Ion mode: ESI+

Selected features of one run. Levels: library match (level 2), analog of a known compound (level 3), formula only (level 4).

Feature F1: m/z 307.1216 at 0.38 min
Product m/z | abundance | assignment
84.0808 | 0.037 | 
86.0965 | 0.068 | C5H12N+
122.0712 | 0.445 | C6H8N3+
130.0862 | 0.021 | 
132.1019 | 0.048 | C6H14NO2+
136.0618 | 0.027 | 
144.0478 | 0.383 | C6H10NOS+
152.0567 | 0.045 | 
164.0819 | 1.000 | C8H10N3O+
165.0856 | 0.039 | 
307.1218 | 0.072 | precursor
Call: C14H19N4O2S+; most likely C14H19N4O2S as [M]+. No structure assigned.
Structure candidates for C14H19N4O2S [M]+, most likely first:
- CC(=O)Nc1nc(C)ncc1C[n+]1csc(CCO)c1C (in silico) (0.20)
- CC(=O)OCCc1sc[n+](Cc2cnc(C)nc2N)c1C (0.09)
- CC(=O)Nc1ccc(C[n+]2csc(CCO)c2C)c(N)n1 (0.03)
- something else (0.68)

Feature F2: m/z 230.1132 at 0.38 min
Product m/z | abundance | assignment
70.0654 | 0.203 | C4H8N+
81.0337 | 0.046 | C5H5O+
84.0809 | 0.050 | C5H10N+
86.0965 | 0.037 | C5H12N+
90.0549 | 0.060 | C3H8NO2+
98.0601 | 0.045 | C5H8NO+
100.0756 | 0.563 | C5H10NO+
114.0661 | 0.038 | C4H8N3O+
114.0913 | 0.050 | C6H12NO+
115.0866 | 0.094 | C5H11N2O+
126.0913 | 0.046 | C7H12NO+
141.0658 | 0.036 | C6H9N2O2+
156.0403 | 0.076 | C5H6N3O3+
159.0764 | 0.086 | C6H11N2O3+
184.1085 | 0.148 | C8H14N3O2+
211.1078 | 0.046 | 
213.1599 | 0.036 | 
230.1139 | 1.000 | precursor
Call: Ion formula C9H16N3O4+; adduct and structure open.

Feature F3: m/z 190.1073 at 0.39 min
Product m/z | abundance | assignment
60.0448 | 0.136 | C2H6NO+
72.0810 | 0.060 | C4H10N+
84.0445 | 0.311 | C4H6NO+
84.0809 | 0.099 | C5H10N+
85.0649 | 0.239 | C5H9O+
86.0965 | 0.171 | C5H12N+
88.0393 | 0.110 | C3H6NO2+
98.0964 | 0.063 | C6H12N+
102.0549 | 0.213 | C4H8NO2+
102.0913 | 0.083 | C5H12NO+
126.0913 | 0.066 | C7H12NO+
130.0499 | 1.000 | C5H8NO3+
130.0863 | 0.070 | C6H12NO2+
144.1019 | 0.639 | C7H14NO2+
144.1384 | 0.048 | 
148.0604 | 0.161 | C5H10NO4+
148.0967 | 0.108 | C6H14NO3+
190.1072 | 0.047 | precursor
Call: Ion formula C8H16NO4+; adduct and structure open.

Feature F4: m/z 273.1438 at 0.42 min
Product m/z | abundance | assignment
70.0654 | 0.349 | C4H8N+
72.0810 | 0.148 | C4H10N+
84.0808 | 0.328 | C5H10N+
86.0964 | 0.137 | C5H12N+
111.0438 | 0.089 | C6H7O2+
113.0595 | 0.128 | C6H9O2+
114.0663 | 0.293 | 
116.0704 | 0.104 | C5H10NO2+
127.0389 | 0.110 | C6H7O3+
128.0707 | 0.140 | C6H10NO2+
130.0862 | 0.147 | C6H12NO2+
177.1027 | 0.130 | C10H13N2O+
219.1125 | 0.206 | C12H15N2O2+
227.1392 | 0.095 | C11H19N2O3+
237.1237 | 0.195 | C12H17N2O3+
255.0841 | 0.156 | 
255.1332 | 0.338 | C12H19N2O4+
273.1442 | 1.000 | precursor
Call: Tentative composition C12H21N2O5+. This ion alone may not settle the call.

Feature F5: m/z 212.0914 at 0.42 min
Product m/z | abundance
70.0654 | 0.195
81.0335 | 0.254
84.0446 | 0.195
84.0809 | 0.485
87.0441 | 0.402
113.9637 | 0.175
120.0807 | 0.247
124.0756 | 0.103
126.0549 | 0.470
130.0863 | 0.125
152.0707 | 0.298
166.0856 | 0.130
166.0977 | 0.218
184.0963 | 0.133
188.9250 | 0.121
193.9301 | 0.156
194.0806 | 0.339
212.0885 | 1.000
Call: No annotation.

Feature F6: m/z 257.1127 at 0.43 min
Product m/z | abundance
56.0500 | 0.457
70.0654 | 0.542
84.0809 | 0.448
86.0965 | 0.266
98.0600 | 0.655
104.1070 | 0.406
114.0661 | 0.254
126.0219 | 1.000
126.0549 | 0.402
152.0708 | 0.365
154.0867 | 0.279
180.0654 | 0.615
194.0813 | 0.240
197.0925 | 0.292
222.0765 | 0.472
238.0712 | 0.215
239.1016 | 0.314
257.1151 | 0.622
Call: Unassigned.

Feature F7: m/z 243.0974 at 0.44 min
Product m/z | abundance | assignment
69.0338 | 0.043 | C4H5O+
70.0654 | 0.043 | 
71.0493 | 0.029 | C4H7O+
73.0287 | 0.030 | C3H5O2+
81.0337 | 0.045 | C5H5O+
84.0809 | 0.039 | 
86.0964 | 0.026 | 
99.0440 | 0.126 | C5H7O2+
110.0236 | 0.024 | C5H4NO2+
117.0546 | 0.217 | C5H9O3+ (*C1CC(O)C(CO)O1)
127.0502 | 1.000 | C5H7N2O2+ (*n1cc(C)c(=O)[nH]c1=O)
128.0540 | 0.029 | 
152.0708 | 0.020 | 
172.1333 | 0.025 | 
198.0761 | 0.022 | 
225.1235 | 0.026 | 
Call: Putatively Thymidine (C10H14N2O5, [M+H]+): Cc1cn(C2CC(O)C(CO)O2)c(=O)[nH]c1=O

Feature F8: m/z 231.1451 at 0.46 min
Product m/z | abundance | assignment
84.0809 | 0.085 | C5H10N+
114.0662 | 1.000 | C4H8N3O+
114.1277 | 0.027 | 
115.0697 | 0.022 | 
118.0862 | 0.045 | C5H12NO2+
126.0913 | 0.168 | C7H12NO+
189.1233 | 0.054 | C8H17N2O3+
231.1456 | 0.178 | precursor
Call: C9H19N4O3+; most likely C9H18N4O3 as [M+H]+. No structure assigned.
Structure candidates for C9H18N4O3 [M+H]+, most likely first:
- CC(C)C(NC(=O)CN(C)C(=N)N)C(=O)O (0.30)
- CC(NC(=N)N)C(=O)NC(C(=O)O)C(C)C (in silico) (0.07)
- something else (0.63)

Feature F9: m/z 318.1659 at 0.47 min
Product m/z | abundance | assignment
70.0654 | 0.118 | C4H8N+
72.0811 | 0.380 | C4H10N+
84.0445 | 0.059 | C4H6NO+
84.0809 | 0.118 | C5H10N+
86.0965 | 1.000 | C5H12N+
102.0551 | 0.068 | C4H8NO2+
102.0913 | 0.118 | C5H12NO+
130.0498 | 0.110 | C5H8NO3+
143.1179 | 0.259 | C7H15N2O+
147.0763 | 0.054 | C5H11N2O3+
148.0603 | 0.113 | C5H10NO4+
157.1337 | 0.408 | C8H17N2O+
171.1492 | 0.089 | C9H19N2O+
173.0924 | 0.049 | C7H13N2O3+
185.1289 | 0.106 | C9H17N2O2+
185.1649 | 0.253 | C10H21N2O+
187.1075 | 0.068 | C8H15N2O3+
213.1600 | 0.066 | C11H21N2O2+
Call: C13H24N3O6+; most likely C13H23N3O6 as [M+H]+. No structure assigned.

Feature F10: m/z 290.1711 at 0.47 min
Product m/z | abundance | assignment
60.0448 | 0.087 | C2H6NO+
70.0654 | 0.045 | C4H8N+
72.0810 | 0.059 | C4H10N+
74.0603 | 0.079 | C3H8NO+
75.0555 | 0.148 | C2H7N2O+
84.0809 | 0.095 | C5H10N+
86.0965 | 0.472 | C5H12N+
120.0655 | 0.136 | C4H10NO3+
136.0617 | 0.144 | 
143.1179 | 1.000 | C7H15N2O+
145.0971 | 0.038 | 
152.0567 | 0.186 | 
159.0766 | 0.049 | C6H11N2O3+
171.1129 | 0.147 | C8H15N2O2+
173.1283 | 0.093 | C8H17N2O2+
177.0872 | 0.070 | C6H13N2O4+
187.1441 | 0.111 | C9H19N2O2+
272.1605 | 0.057 | C12H22N3O4+
Call: C12H24N3O5+; most likely C12H23N3O5 as [M+H]+. No structure assigned.

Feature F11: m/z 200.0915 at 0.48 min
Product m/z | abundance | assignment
70.0654 | 0.179 | C4H8N+
84.0810 | 0.249 | C5H10N+
86.0965 | 0.159 | C5H12N+
114.0661 | 0.182 | 
122.0600 | 0.424 | C7H8NO+
128.9507 | 0.427 | 
130.0864 | 0.230 | C6H12NO2+
131.9745 | 0.111 | 
135.9454 | 0.121 | 
136.0757 | 0.446 | C8H10NO+
140.0706 | 0.842 | C7H10NO2+
146.9614 | 0.312 | 
153.9559 | 0.108 | 
154.0862 | 0.553 | C8H12NO2+
164.0705 | 0.176 | C9H10NO2+
182.0812 | 1.000 | C9H12NO3+
182.1293 | 0.163 | 
200.0912 | 0.755 | precursor
Call: C9H14NO4+; most likely C9H13NO4 as [M+H]+. No structure assigned.

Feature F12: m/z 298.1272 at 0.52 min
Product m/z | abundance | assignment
70.0654 | 0.187 | C4H8N+
84.0809 | 0.320 | C5H10N+
87.0442 | 0.165 | C4H7O2+
91.0543 | 0.142 | C7H7+
120.0809 | 0.455 | C8H10N+
131.0584 | 0.148 | 
132.0807 | 0.214 | C9H10N+
136.0617 | 0.150 | 
152.0569 | 0.583 | 
198.0915 | 0.150 | C13H12NO+
216.1023 | 0.216 | C13H14NO2+
234.1123 | 0.877 | C13H16NO3+
252.1230 | 0.137 | C13H18NO4+
258.0640 | 0.199 | 
262.1071 | 0.983 | C14H16NO4+
276.0750 | 0.646 | 
280.1173 | 1.000 | C14H18NO5+
298.1311 | 0.218 | precursor
Call: C14H20NO6+; most likely C14H19NO6 as [M+H]+. No structure assigned. Class: Carboxylic acids and derivatives.
Structure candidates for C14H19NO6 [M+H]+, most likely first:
- O=C(O)C(Cc1ccccc1)NCC1(O)OCC(O)C1O (0.24)
- O=C(O)C(Cc1ccccc1)NCC(=O)C(O)C(O)CO (0.19)
- something else (0.57)

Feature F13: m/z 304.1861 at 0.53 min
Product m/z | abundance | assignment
70.0654 | 0.146 | C4H8N+
72.0811 | 0.051 | C4H10N+
74.0602 | 0.116 | C3H8NO+
84.0810 | 0.118 | C5H10N+
86.0965 | 1.000 | C5H12N+
120.0657 | 0.068 | C4H10NO3+
127.0865 | 0.067 | C6H11N2O+
143.1178 | 0.163 | C7H15N2O+
157.1337 | 0.554 | C8H17N2O+
171.1127 | 0.050 | C8H15N2O2+
173.0921 | 0.096 | C7H13N2O3+
185.1283 | 0.162 | C9H17N2O2+
187.1442 | 0.232 | C9H19N2O2+
191.1032 | 0.100 | C7H15N2O4+
201.1234 | 0.079 | C9H17N2O3+
215.1391 | 0.126 | C10H19N2O3+
276.0759 | 0.056 | 
286.1768 | 0.063 | C13H24N3O4+
Call: C13H26N3O5+; most likely C13H25N3O5 as [M+H]+. No structure assigned.
Structure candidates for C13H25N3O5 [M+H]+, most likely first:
- Ile-Ala-Thr, CCC(C)C(N)C(=O)NC(C)C(=O)NC(C(=O)O)C(C)O (0.24)
- Leu-Ala-Thr, CC(C)CC(N)C(=O)NC(C)C(=O)NC(C(=O)O)C(C)O (0.06)
- something else (0.70)

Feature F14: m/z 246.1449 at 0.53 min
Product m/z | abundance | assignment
70.0654 | 0.194 | C4H8N+
72.0810 | 0.220 | C4H10N+
84.0445 | 0.169 | C4H6NO+
84.0810 | 0.214 | C5H10N+
86.0966 | 0.922 | C5H12N+
87.0554 | 0.230 | C3H7N2O+
129.1023 | 0.148 | C6H13N2O+
132.1020 | 0.153 | C6H14NO2+
141.1024 | 0.333 | C7H13N2O+
143.1180 | 1.000 | C7H15N2O+
166.0865 | 0.485 | C9H12NO2+
171.1135 | 0.173 | C8H15N2O2+
187.1080 | 0.255 | C8H15N2O3+
199.1806 | 0.207 | 
200.1255 | 0.243 | 
201.1236 | 0.146 | C9H17N2O3+
212.0921 | 0.412 | 
229.1185 | 0.162 | C10H17N2O4+
Call: C10H20N3O4+; most likely C10H19N3O4 as [M+H]+. No structure assigned.

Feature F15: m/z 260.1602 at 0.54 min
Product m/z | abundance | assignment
70.0655 | 0.094 | C4H8N+
83.0605 | 0.313 | C4H7N2+
84.0445 | 0.363 | C4H6NO+
84.0809 | 0.130 | C5H10N+
86.0965 | 1.000 | C5H12N+
96.0444 | 0.086 | C5H6NO+
129.0660 | 0.131 | C5H9N2O2+
130.0501 | 0.099 | C5H8NO3+
132.1020 | 0.319 | C6H14NO2+
143.1179 | 0.779 | C7H15N2O+
171.1128 | 0.164 | C8H15N2O2+
172.9419 | 0.120 | 
190.9530 | 0.118 | 
196.1448 | 0.140 | C10H18N3O+
197.1285 | 0.554 | C10H17N2O2+
214.1077 | 0.148 | C10H16NO4+
242.1501 | 0.703 | C11H20N3O3+
243.1332 | 0.299 | C11H19N2O4+
Call: C11H22N3O4+; most likely C11H21N3O4 as [M+H]+. No structure assigned. Class: Carboxylic acids and derivatives.
Structure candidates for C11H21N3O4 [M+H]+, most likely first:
- Gln-Ile, CCC(C)C(NC(=O)C(N)CCC(N)=O)C(=O)O (0.13)
- Gln-Leu, CC(C)CC(NC(=O)C(N)CCC(N)=O)C(=O)O (0.04)
- something else (0.83)

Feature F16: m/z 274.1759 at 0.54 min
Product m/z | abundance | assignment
70.0654 | 0.062 | C4H8N+
72.0811 | 0.045 | C4H10N+
84.0809 | 0.093 | C5H10N+
86.0965 | 0.970 | C5H12N+
116.0708 | 0.084 | C5H10NO2+
129.1023 | 0.025 | 
130.0864 | 0.035 | 
143.1180 | 0.028 | 
153.0660 | 0.048 | 
157.0432 | 0.102 | 
157.1337 | 1.000 | C8H17N2O+
158.1369 | 0.049 | 
171.0765 | 0.085 | C7H11N2O3+
185.1285 | 0.286 | C9H17N2O2+
203.1393 | 0.060 | C9H19N2O3+
229.1548 | 0.032 | 
Call: C12H24N3O4+; most likely C12H23N3O4 as [M+H]+. No structure assigned. Class: Polypeptides.
Structure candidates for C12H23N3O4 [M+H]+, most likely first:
- Ile-Ala-Ala, CCC(C)C(N)C(=O)NC(C)C(=O)NC(C)C(=O)O (0.15)
- Leu-Ala-Ala, CC(C)CC(N)C(=O)NC(C)C(=O)NC(C)C(=O)O (0.11)
- something else (0.74)

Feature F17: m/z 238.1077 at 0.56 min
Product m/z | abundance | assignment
72.0810 | 0.176 | C4H10N+
84.0808 | 0.243 | C5H10N+
86.0965 | 0.179 | C5H12N+
89.0597 | 0.075 | C4H9O2+
120.0808 | 1.000 | C8H10N+
121.0842 | 0.134 | 
129.1024 | 0.090 | 
130.0862 | 0.103 | C6H12NO2+
132.0808 | 0.548 | C9H10N+
146.0600 | 0.075 | C9H8NO+
146.0965 | 0.154 | C10H12N+
147.1129 | 0.080 | 
172.9418 | 0.126 | 
174.0912 | 0.118 | C11H12NO+
178.0862 | 0.280 | C10H12NO2+
190.9530 | 0.112 | 
192.1018 | 0.799 | C11H14NO2+
238.1073 | 0.333 | precursor
Call: C12H16NO4+; most likely C12H15NO4 as [M+H]+. No structure assigned.
Structure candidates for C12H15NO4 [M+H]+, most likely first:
- 2-[(2-methoxyacetyl)amino]-3-phenylpropanoic acid, COCC(=O)NC(Cc1ccccc1)C(=O)O (0.10)
- 2-(2-carboxyethylamino)-3-phenylpropanoic acid, O=C(O)CCNC(Cc1ccccc1)C(=O)O (in silico) (0.05)
- something else (0.85)

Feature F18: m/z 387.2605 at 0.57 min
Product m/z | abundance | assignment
70.0654 | 0.355 | C4H8N+
72.0811 | 0.265 | C4H10N+
84.0809 | 0.160 | C5H10N+
86.0967 | 0.156 | C5H12N+
100.0758 | 0.584 | C5H10NO+
114.0660 | 0.051 | C4H8N3O+
116.0706 | 0.051 | C5H10NO2+
130.0499 | 0.050 | C5H8NO3+
130.0867 | 0.049 | C6H12NO2+
143.1179 | 0.105 | C7H15N2O+
169.0974 | 0.052 | C8H13N2O2+
171.1492 | 0.115 | C9H19N2O+
187.1083 | 0.120 | C8H15N2O3+
188.1760 | 0.164 | C9H22N3O+
215.1379 | 0.038 | 
217.1191 | 0.098 | C9H17N2O4+
257.1499 | 0.117 | C12H21N2O4+
387.2608 | 1.000 | precursor
Call: C18H35N4O5+; most likely C18H34N4O5 as [M+H]+. No structure assigned.

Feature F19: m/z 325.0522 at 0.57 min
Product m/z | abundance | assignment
70.0655 | 0.058 | 
74.0062 | 0.059 | C2H4NS+
84.0809 | 0.093 | 
116.0162 | 0.079 | C4H6NOS+
120.0112 | 0.032 | C3H6NO2S+
120.9955 | 0.074 | C3H5O3S+
122.0270 | 0.129 | C3H8NO2S+
122.0714 | 0.058 | 
146.0272 | 0.081 | C5H8NO2S+
153.9997 | 0.051 | C3H8NO2S2+
162.0220 | 1.000 | C5H8NO3S+ (*SCC(NC(C)=O)C(=O)O)
164.0375 | 0.236 | C5H10NO3S+ (*SCC(NC(C)=O)C(=O)O)
177.9995 | 0.044 | C5H8NO2S2+
180.0762 | 0.044 | 
186.0582 | 0.044 | 
237.0366 | 0.056 | C7H13N2O3S2+
279.0463 | 0.057 | C9H15N2O4S2+
283.0414 | 0.064 | C8H15N2O5S2+
Call: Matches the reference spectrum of N,N'-Diacetyl-L-cystine. Formula C10H16N2O6S2, ion [M+H]+, structure O=C(O)C(CSSCC(NC(C)=O)C(=O)O)NC(C)=O. A positional isomer or stereoisomer could give the same spectrum.

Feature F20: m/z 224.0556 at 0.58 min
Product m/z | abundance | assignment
80.0496 | 0.100 | C5H6N+
84.0809 | 0.066 | 
87.0442 | 0.097 | C4H7O2+
108.0444 | 1.000 | C6H6NO+
113.9636 | 0.048 | 
120.0807 | 0.234 | 
123.0441 | 0.071 | C7H7O2+
132.0805 | 0.061 | 
137.1074 | 0.055 | 
155.9746 | 0.116 | 
160.0393 | 0.090 | C9H6NO2+
172.9530 | 0.078 | 
177.9564 | 0.078 | 
178.0501 | 0.386 | C9H8NO3+
178.0858 | 0.110 | 
178.1223 | 0.060 | 
200.9719 | 0.104 | 
206.0449 | 0.194 | C10H8NO4+
Call: Ion formula C10H10NO5+; adduct and structure open.
Structure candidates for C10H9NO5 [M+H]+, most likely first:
- O=Cc1ccc2n1C(CC(=O)O)C(=O)OC2 (in silico) (0.10)
- O=C1C=CC(=NC(CC(=O)O)C(=O)O)C=C1 (in silico) (0.03)
- something else (0.87)

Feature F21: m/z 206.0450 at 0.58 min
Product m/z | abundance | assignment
70.0653 | 0.023 | 
80.0496 | 0.133 | 
84.0809 | 0.080 | 
86.0964 | 0.022 | 
100.0756 | 0.030 | 
101.0428 | 0.032 | 
108.0444 | 1.000 | C6H6NO+
116.0528 | 0.024 | 
120.0804 | 0.108 | 
151.1049 | 0.024 | 
160.0397 | 0.113 | C9H6NO2+
178.0498 | 0.243 | C9H8NO3+
187.1153 | 0.031 | 
206.0451 | 0.457 | precursor
Call: Ion formula C10H8NO4+; adduct and structure open.

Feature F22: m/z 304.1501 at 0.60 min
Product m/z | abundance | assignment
70.0653 | 0.119 | C4H8N+
72.0810 | 0.076 | C4H10N+
84.0809 | 0.283 | C5H10N+
86.0965 | 1.000 | C5H12N+
88.0394 | 0.076 | C3H6NO2+
101.0710 | 0.181 | C4H9N2O+
127.0502 | 0.772 | C5H7N2O2+
128.0707 | 0.038 | 
130.0861 | 0.079 | C6H12NO2+
132.1019 | 0.616 | C6H14NO2+
145.0609 | 0.202 | C5H9N2O3+
157.1333 | 0.082 | C8H17N2O+
173.0558 | 0.215 | C6H9N2O4+
187.1437 | 0.118 | C9H19N2O2+
191.1023 | 0.069 | C7H15N2O4+
201.1232 | 0.037 | 
215.1389 | 0.070 | C10H19N2O3+
232.0639 | 0.126 | 
Call: C12H22N3O6+; most likely C12H21N3O6 as [M+H]+. No structure assigned.
Structure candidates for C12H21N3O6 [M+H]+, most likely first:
- Gly-Asp-Leu, CC(C)CC(NC(=O)C(CC(=O)O)NC(=O)CN)C(=O)O (0.11)
- Gly-Asp-Ile, CCC(C)C(NC(=O)C(CC(=O)O)NC(=O)CN)C(=O)O (0.11)
- something else (0.78)

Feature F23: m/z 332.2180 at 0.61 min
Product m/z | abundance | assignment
70.0655 | 0.050 | C4H8N+
72.0810 | 0.294 | C4H10N+
84.0446 | 0.054 | C4H6NO+
84.0810 | 0.084 | C5H10N+
86.0965 | 1.000 | C5H12N+
90.0549 | 0.065 | C3H8NO2+
102.0548 | 0.050 | C4H8NO2+
114.0664 | 0.062 | C4H8N3O+
130.0866 | 0.022 | 
149.0598 | 0.065 | C9H9O2+
157.1335 | 0.054 | C8H17N2O+
185.1648 | 0.467 | C10H21N2O+
197.1287 | 0.060 | C10H17N2O2+
201.0868 | 0.066 | C8H13N2O4+
213.1595 | 0.121 | C11H21N2O2+
215.1390 | 0.153 | C10H19N2O3+
233.1487 | 0.032 | 
243.1336 | 0.066 | C11H19N2O4+
Call: C15H30N3O5+; most likely C15H29N3O5 as [M+H]+. No structure assigned.
Structure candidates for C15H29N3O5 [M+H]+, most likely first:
- Leu-Val-Thr, CC(C)CC(N)C(=O)NC(C(=O)NC(C(=O)O)C(C)O)C(C)C (0.09)
- Ile-Val-Thr, CCC(C)C(N)C(=O)NC(C(=O)NC(C(=O)O)C(C)O)C(C)C (0.03)
- something else (0.88)

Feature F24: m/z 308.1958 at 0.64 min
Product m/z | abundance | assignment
60.0449 | 0.066 | C2H6NO+
70.0654 | 0.076 | C4H8N+
72.0810 | 0.068 | C4H10N+
84.0445 | 0.023 | C4H6NO+
84.0809 | 0.490 | C5H10N+
85.0650 | 0.057 | C5H9O+
86.0964 | 0.111 | C5H12N+
102.0913 | 0.022 | C5H12NO+
126.0914 | 0.128 | C7H12NO+
129.1026 | 0.023 | C6H13N2O+
130.0862 | 0.279 | C6H12NO2+
137.1073 | 0.162 | C8H13N2+
138.0548 | 0.028 | C7H8NO2+
142.0499 | 0.033 | C6H8NO3+
152.0708 | 0.024 | C8H10NO2+
172.0964 | 0.055 | C8H14NO3+
274.9067 | 0.036 | 
308.1962 | 1.000 | precursor
Call: Ion formula C16H26N3O3+; adduct and structure open.
Structure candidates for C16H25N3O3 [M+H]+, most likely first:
- CC(=O)NC(CCCCn1c(C)nc2c1CCCC2)C(=O)O (in silico) (0.09)
- CC(=O)NC(CCCCn1ccnc1C1CCCC1)C(=O)O (in silico) (0.04)
- something else (0.87)

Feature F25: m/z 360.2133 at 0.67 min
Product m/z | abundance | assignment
70.0654 | 0.127 | C4H8N+
72.0811 | 0.603 | C4H10N+
78.0868 | 0.025 | 
84.0447 | 0.088 | C4H6NO+
84.0809 | 0.147 | C5H10N+
86.0965 | 1.000 | C5H12N+
87.1001 | 0.030 | 
129.1023 | 0.048 | C6H13N2O+
130.0498 | 0.049 | C5H8NO3+
136.0767 | 0.024 | 
148.0601 | 0.189 | C5H10NO4+
185.1647 | 0.637 | C10H21N2O+
186.1676 | 0.038 | 
213.1600 | 0.239 | C11H21N2O2+
247.1286 | 0.027 | 
261.1467 | 0.024 | 
337.1360 | 0.028 | 
344.3677 | 0.027 | 
Call: C16H30N3O6+; most likely C16H29N3O6 as [M+H]+. No structure assigned.
Structure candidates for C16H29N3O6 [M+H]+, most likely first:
- Ile-Val-Glu, CCC(C)C(N)C(=O)NC(C(=O)NC(CCC(=O)O)C(=O)O)C(C)C (0.48)
- Leu-Val-Glu, CC(C)CC(N)C(=O)NC(C(=O)NC(CCC(=O)O)C(=O)O)C(C)C (0.06)
- Val-Ile-Glu, CCC(C)C(NC(=O)C(N)C(C)C)C(=O)NC(CCC(=O)O)C(=O)O (0.04)
- something else (0.42)

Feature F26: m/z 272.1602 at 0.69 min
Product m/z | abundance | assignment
70.0654 | 0.733 | C4H8N+
72.0810 | 0.230 | C4H10N+
84.0445 | 0.118 | C4H6NO+
84.0810 | 0.511 | C5H10N+
84.9600 | 0.421 | 
86.0966 | 1.000 | C5H12N+
116.0707 | 0.241 | C5H10NO2+
128.1071 | 0.102 | C7H14NO+
130.0863 | 0.134 | C6H12NO2+
171.0753 | 0.099 | 
192.9110 | 0.438 | 
210.9215 | 0.251 | 
220.9049 | 0.112 | 
248.9014 | 0.236 | 
254.1017 | 0.088 | 
254.1492 | 0.142 | C12H20N3O3+
266.9114 | 0.212 | 
272.1604 | 0.868 | precursor
Call: Ion formula C12H22N3O4+; adduct and structure open. This ion alone may not settle the call.

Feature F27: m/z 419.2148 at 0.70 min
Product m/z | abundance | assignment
65.0428 | 0.053 | 
70.0655 | 0.148 | C4H8N+
72.0812 | 0.097 | C4H10N+
84.0447 | 0.068 | C4H6NO+
84.0809 | 0.102 | C5H10N+
86.0966 | 1.000 | C5H12N+
89.8817 | 0.059 | 
102.0549 | 0.072 | C4H8NO2+
118.0865 | 0.057 | C5H12NO2+
147.1543 | 0.055 | 
189.0870 | 0.262 | C7H13N2O4+
203.1028 | 0.061 | C8H15N2O4+
203.1383 | 0.143 | C9H19N2O3+
217.0824 | 0.367 | C8H13N2O5+
325.7728 | 0.069 | 
380.3947 | 0.064 | 
Call: C17H31N4O8+; most likely C17H30N4O8 as [M+H]+. No structure assigned.

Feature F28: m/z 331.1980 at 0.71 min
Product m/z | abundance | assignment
70.0653 | 0.334 | C4H8N+
72.0811 | 0.784 | C4H10N+
84.0809 | 0.148 | C5H10N+
86.0965 | 0.794 | C5H12N+
118.0862 | 0.057 | C5H12NO2+
127.0866 | 0.119 | C6H11N2O+
129.1024 | 0.073 | C6H13N2O+
141.1022 | 0.204 | C7H13N2O+
149.0598 | 0.058 | C9H9O2+
152.0704 | 0.058 | C8H10NO2+
155.0816 | 0.061 | C7H11N2O2+
169.0970 | 0.192 | C8H13N2O2+
185.1646 | 0.247 | C10H21N2O+
186.1236 | 1.000 | C8H16N3O2+
210.0581 | 0.376 | 
213.1605 | 0.131 | C11H21N2O2+
214.1190 | 0.172 | C9H16N3O3+
217.1187 | 0.140 | C9H17N2O4+
Call: C14H27N4O5+; most likely C14H26N4O5 as [M+H]+. No structure assigned.
Structure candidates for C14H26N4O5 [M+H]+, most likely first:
- Asn-Val-Val, CC(C)C(NC(=O)C(NC(=O)C(N)CC(N)=O)C(C)C)C(=O)O (0.23)
- something else (0.77)

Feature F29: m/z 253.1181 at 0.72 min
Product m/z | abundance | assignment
60.0449 | 0.465 | C2H6NO+
72.0809 | 0.063 | C4H10N+
84.0808 | 0.220 | C5H10N+
86.0965 | 0.041 | C5H12N+
87.0441 | 0.044 | 
109.9705 | 0.042 | 
113.9638 | 0.099 | 
120.0809 | 0.937 | C8H10N+
131.9745 | 0.205 | 
140.0341 | 0.075 | 
162.0911 | 0.044 | C10H12NO+
166.0863 | 1.000 | C9H12NO2+
185.0953 | 0.041 | 
207.1133 | 0.243 | C11H15N2O2+
219.7517 | 0.050 | 
235.0720 | 0.057 | 
235.1050 | 0.055 | 
253.1189 | 0.226 | precursor
Call: Tentative: Ser-phe (C12H16N2O4, [M+H]+), NC(CO)C(=O)NC(Cc1ccccc1)C(=O)O, or a close isomer.
